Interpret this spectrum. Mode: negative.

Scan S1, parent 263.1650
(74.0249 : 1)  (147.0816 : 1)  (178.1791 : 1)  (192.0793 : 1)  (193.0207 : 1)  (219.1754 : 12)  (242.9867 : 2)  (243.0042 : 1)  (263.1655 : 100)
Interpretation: C16H23O3-; most likely C16H24O3 as [M-H]-. No structure assigned. Estimated probability 0.91.
Chance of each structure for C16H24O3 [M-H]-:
  2-(3,5-ditert-butyl-4-hydroxyphenyl)acetic acid, CC(C)(C)c1cc(CC(=O)O)cc(C(C)(C)C)c1O, p=0.11
  not listed, p=0.89
